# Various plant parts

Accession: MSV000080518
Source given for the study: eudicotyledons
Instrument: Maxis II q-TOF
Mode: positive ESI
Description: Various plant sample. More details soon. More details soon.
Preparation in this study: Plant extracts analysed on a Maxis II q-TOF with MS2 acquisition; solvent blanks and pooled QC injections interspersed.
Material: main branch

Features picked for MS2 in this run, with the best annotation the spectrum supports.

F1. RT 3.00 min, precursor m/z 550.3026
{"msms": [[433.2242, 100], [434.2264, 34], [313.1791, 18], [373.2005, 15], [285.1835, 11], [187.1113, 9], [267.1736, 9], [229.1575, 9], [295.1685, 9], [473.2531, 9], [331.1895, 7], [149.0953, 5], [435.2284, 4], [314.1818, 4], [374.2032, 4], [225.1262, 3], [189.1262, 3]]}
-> Ion formula C29H44NO9+; adduct and structure open. (p = 1.00).
Peak formulas, by exact mass: 149.0953 = C10H13O+; 187.1113 = C13H15O+; 229.1575 = C16H21O+; 267.1736 = C19H23O+; 285.1835 = C19H25O2+; 295.1685 = C20H23O2+; 313.1791 = C20H25O3+; 331.1895 = C20H27O4+; 373.2005 = C22H29O5+; 473.2531 = C27H37O7+ (loss of C2H7NO2)

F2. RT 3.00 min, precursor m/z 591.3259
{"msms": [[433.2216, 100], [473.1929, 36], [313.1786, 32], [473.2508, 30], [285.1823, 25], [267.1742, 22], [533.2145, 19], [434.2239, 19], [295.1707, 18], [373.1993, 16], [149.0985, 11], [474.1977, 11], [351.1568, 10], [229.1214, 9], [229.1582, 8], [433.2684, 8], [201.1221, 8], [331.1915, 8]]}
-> Ion formula C31H47N2O9+; adduct and structure open. This ion alone may not settle the call. (p = 0.95).
Peak formulas, by exact mass: 201.1221 = C9H17N2O3+; 229.1214 = C15H17O2+; 229.1582 = C16H21O+; 267.1742 = C19H23O+; 295.1707 = C20H23O2+; 331.1915 = C20H27O4+; 351.1568 = C17H23N2O6+

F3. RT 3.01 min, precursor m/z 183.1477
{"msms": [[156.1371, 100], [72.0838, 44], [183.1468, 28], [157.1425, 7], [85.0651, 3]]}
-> Ion C10H19N2O+, likely [M+H]+ of C10H18N2O; structure open. (p = 0.99).
Possible structures (probability): N-(1-cyano-2-methylpropyl)-3-methylbutanamide, CC(C)CC(=O)NC(C#N)C(C)C as [M+H]+: 8%; Valrocemide, CCCC(CCC)C(=O)NCC(N)=O as [M+H-H2O]+: 4%; N-(1-cyano-2-methylpropyl)-2,2-dimethylpropanamide, CC(C)C(C#N)NC(=O)C(C)(C)C as [M+H]+: 4%; other: 84%
Peak formulas, by exact mass: 156.1371 = C9H18NO+ (loss of HCN); 183.1468 = precursor

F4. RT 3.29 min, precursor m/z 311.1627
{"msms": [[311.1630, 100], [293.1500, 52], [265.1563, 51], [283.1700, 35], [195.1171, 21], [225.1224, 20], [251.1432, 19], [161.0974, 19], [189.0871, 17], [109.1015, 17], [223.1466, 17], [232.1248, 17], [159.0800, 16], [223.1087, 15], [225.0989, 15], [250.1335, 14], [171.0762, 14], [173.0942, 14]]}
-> Ion formula C20H23O3+; adduct and structure open. (p = 0.95).
Peak formulas, by exact mass: 109.1015 = C8H13+; 159.0800 = C11H11O+; 161.0974 = C11H13O+; 173.0942 = C12H13O+; 195.1171 = C15H15+; 223.1087 = C16H15O+ (loss of C4H8O2); 223.1466 = C17H19+ (loss of C3H4O3); 251.1432 = C18H19O+ (loss of C2H4O2); 265.1563 = C19H21O+ (loss of CH2O2); 283.1700 = C19H23O2+ (loss of CO); 293.1500 = C20H21O2+ (loss of H2O); 311.1630 = precursor

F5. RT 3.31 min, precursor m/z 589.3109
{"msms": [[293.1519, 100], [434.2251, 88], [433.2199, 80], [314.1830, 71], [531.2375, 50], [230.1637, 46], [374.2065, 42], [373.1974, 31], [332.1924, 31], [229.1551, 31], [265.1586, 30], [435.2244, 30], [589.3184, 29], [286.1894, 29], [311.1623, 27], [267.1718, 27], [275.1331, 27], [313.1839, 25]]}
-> Ion formula C31H45N2O9+; adduct and structure open. This ion alone may not settle the call. (p = 0.91).
Peak formulas, by exact mass: 229.1551 = C11H21N2O3+; 265.1586 = C19H21O+; 313.1839 = C13H29O8+; 531.2375 = C27H35N2O9+ (loss of C4H10)

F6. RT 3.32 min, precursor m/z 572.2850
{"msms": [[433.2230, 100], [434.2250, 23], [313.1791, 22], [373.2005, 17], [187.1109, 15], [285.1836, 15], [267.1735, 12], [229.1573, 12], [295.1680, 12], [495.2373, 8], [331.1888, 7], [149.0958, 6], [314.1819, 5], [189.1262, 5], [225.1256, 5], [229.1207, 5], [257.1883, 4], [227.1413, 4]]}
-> Ion C31H42NO9+, likely [M+NH4]+ of C31H38O9; structure open. (p = 0.99).
Peak formulas, by exact mass: 149.0958 = C10H13O+; 187.1109 = C13H15O+; 189.1262 = C13H17O+; 225.1256 = C16H17O+; 227.1413 = C16H19O+; 229.1207 = C15H17O2+; 229.1573 = C16H21O+; 257.1883 = C18H25O+; 267.1735 = C19H23O+; 285.1836 = C19H25O2+; 295.1680 = C20H23O2+; 313.1791 = C20H25O3+; 331.1888 = C20H27O4+; 373.2005 = C22H29O5+; 433.2230 = C24H33O7+; 495.2373 = C29H35O7+ (loss of C2H7NO2)

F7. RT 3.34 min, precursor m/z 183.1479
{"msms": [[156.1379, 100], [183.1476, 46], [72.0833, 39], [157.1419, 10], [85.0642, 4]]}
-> Ion C10H19N2O+, likely [M+H]+ of C10H18N2O; structure open. (p = 0.99).
Possible structures (probability): N-(1-cyano-2-methylpropyl)-3-methylbutanamide, CC(C)CC(=O)NC(C#N)C(C)C as [M+H]+: 8%; Valrocemide, CCCC(CCC)C(=O)NCC(N)=O as [M+H-H2O]+: 4%; N-(1-cyano-2-methylpropyl)-2,2-dimethylpropanamide, CC(C)C(C#N)NC(=O)C(C)(C)C as [M+H]+: 4%; other: 84%
Peak formulas, by exact mass: 156.1379 = C9H18NO+ (loss of HCN); 183.1476 = precursor

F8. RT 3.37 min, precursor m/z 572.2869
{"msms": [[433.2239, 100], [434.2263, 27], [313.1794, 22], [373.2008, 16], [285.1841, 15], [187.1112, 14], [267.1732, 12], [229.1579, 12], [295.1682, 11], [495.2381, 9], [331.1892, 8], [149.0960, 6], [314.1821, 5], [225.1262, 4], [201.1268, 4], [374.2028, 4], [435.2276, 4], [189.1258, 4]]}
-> Ion formula C31H42NO9+; adduct and structure open. (p = 1.00).
Peak formulas, by exact mass: 149.0960 = C10H13O+; 187.1112 = C13H15O+; 189.1258 = C13H17O+; 201.1268 = C14H17O+; 225.1262 = C16H17O+; 229.1579 = C16H21O+; 267.1732 = C19H23O+; 285.1841 = C19H25O2+; 295.1682 = C20H23O2+; 313.1794 = C20H25O3+; 331.1892 = C20H27O4+; 373.2008 = C22H29O5+; 495.2381 = C29H35O7+ (loss of C2H7NO2)

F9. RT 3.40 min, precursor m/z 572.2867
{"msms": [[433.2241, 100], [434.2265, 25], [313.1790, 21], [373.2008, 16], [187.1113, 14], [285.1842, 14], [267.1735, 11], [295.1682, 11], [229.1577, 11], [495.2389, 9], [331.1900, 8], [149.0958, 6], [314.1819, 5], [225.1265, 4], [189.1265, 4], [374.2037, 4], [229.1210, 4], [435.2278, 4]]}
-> Ion formula C31H42NO9+; adduct and structure open. (p = 1.00).
Peak formulas, by exact mass: 149.0958 = C10H13O+; 187.1113 = C13H15O+; 189.1265 = C13H17O+; 225.1265 = C16H17O+; 229.1210 = C15H17O2+; 229.1577 = C16H21O+; 267.1735 = C19H23O+; 285.1842 = C19H25O2+; 295.1682 = C20H23O2+; 313.1790 = C20H25O3+; 331.1900 = C20H27O4+; 373.2008 = C22H29O5+; 495.2389 = C29H35O7+ (loss of C2H7NO2)

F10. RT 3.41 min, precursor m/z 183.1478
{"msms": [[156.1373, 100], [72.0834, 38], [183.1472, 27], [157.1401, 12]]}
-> Ion C10H19N2O+, likely [M+H]+ of C10H18N2O; structure open. (p = 0.99).
Possible structures (probability): N-(1-cyano-2-methylpropyl)-3-methylbutanamide, CC(C)CC(=O)NC(C#N)C(C)C as [M+H]+: 8%; Valrocemide, CCCC(CCC)C(=O)NCC(N)=O as [M+H-H2O]+: 4%; N-(1-cyano-2-methylpropyl)-2,2-dimethylpropanamide, CC(C)C(C#N)NC(=O)C(C)(C)C as [M+H]+: 4%; other: 84%
Peak formulas, by exact mass: 156.1373 = C9H18NO+ (loss of HCN); 183.1472 = precursor

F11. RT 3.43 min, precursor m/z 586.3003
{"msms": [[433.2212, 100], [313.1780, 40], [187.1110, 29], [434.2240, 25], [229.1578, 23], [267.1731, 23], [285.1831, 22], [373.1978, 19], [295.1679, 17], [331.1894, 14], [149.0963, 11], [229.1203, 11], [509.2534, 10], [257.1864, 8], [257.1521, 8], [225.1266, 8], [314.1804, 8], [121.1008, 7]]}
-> Ion C32H44NO9+, likely [M+NH4]+ of C32H40O9; structure open. (p = 0.97).
Peak formulas, by exact mass: 121.1008 = C9H13+; 149.0963 = C10H13O+; 187.1110 = C13H15O+; 225.1266 = C16H17O+; 229.1203 = C15H17O2+; 229.1578 = C16H21O+; 257.1521 = C17H21O2+; 257.1864 = C18H25O+; 267.1731 = C19H23O+; 285.1831 = C19H25O2+; 295.1679 = C20H23O2+; 313.1780 = C20H25O3+; 331.1894 = C20H27O4+; 373.1978 = C22H29O5+; 433.2212 = C24H33O7+; 509.2534 = C30H37O7+ (loss of C2H7NO2)

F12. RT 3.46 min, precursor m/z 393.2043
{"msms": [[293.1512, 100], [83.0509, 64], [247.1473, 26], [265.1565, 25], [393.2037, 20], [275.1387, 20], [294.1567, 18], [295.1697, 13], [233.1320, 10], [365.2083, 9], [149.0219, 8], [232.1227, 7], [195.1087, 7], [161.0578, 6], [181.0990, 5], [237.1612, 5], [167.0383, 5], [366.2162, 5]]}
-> Unknown.
